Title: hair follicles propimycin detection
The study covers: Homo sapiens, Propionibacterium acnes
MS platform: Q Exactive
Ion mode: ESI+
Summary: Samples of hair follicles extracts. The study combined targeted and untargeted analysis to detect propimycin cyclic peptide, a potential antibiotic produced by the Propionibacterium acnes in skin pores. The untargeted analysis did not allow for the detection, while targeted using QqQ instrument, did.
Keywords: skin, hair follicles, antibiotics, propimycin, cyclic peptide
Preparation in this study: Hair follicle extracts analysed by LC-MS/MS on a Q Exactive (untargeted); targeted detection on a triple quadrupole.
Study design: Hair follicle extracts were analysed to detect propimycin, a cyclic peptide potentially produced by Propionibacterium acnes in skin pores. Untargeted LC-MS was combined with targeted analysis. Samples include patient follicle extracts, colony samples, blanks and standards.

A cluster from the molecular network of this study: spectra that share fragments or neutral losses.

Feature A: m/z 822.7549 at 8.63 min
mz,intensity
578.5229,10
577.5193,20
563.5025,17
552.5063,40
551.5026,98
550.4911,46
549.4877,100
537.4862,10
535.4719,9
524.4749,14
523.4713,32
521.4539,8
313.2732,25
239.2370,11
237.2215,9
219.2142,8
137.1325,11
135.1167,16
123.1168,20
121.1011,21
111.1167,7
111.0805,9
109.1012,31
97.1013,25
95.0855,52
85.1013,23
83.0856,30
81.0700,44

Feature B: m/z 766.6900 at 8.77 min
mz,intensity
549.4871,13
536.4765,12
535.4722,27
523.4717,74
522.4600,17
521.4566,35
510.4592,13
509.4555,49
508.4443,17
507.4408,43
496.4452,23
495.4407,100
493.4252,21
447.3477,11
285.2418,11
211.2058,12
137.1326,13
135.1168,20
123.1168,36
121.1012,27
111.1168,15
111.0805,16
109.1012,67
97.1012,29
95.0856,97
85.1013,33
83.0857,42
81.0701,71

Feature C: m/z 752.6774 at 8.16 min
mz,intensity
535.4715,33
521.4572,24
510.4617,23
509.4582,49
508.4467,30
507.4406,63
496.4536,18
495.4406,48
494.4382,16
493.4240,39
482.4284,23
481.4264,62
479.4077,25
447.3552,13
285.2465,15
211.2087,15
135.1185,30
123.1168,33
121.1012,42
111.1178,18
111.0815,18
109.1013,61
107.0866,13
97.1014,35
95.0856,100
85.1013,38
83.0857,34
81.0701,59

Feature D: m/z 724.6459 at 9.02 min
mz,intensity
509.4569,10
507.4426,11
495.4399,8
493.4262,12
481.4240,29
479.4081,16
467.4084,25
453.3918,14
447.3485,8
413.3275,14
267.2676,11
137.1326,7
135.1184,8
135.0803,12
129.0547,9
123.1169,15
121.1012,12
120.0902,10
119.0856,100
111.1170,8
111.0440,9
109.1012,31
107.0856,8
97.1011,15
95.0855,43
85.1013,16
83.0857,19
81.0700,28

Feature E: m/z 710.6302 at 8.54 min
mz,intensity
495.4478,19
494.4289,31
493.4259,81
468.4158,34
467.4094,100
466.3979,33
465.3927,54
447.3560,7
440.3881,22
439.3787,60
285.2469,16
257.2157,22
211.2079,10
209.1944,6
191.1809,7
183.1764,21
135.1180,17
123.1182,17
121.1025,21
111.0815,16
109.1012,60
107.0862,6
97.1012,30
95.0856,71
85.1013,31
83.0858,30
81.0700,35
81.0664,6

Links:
B = C +CH2 (14.0126)
A = B +C4H8 (56.0649)
B = D +C3H6 (42.0441)
C = E +C3H6 (42.0472)

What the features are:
B: [M+NH4]+ of TG 44:1, C47H88O6 (rule-based lipid annotation).
C: Assigned ions: 507.4406 C32H59O4+, 95.0856 C7H11+. [M+NH4]+ of TG 43:1, C46H86O6 (rule-based lipid annotation).
A: Peaks explained: 551.5026 C35H67O4+, 549.4877 C35H65O4+, 95.0855 C7H11+, 81.0700 C6H9+. Level 3: TG 48:1 | C51H96O6 | [M+NH4]+.
D: Peaks explained: 481.4240 C30H57O4+, 119.0856 C9H11+, 109.1012 C8H13+, 95.0855 C7H11+. [M+NH4]+ of TG 41:1, C44H82O6 (rule-based lipid annotation). Sum composition; the individual chains are not resolved.
E: Composition C43H84NO6+; not identified further. Class: Glycerolipids.
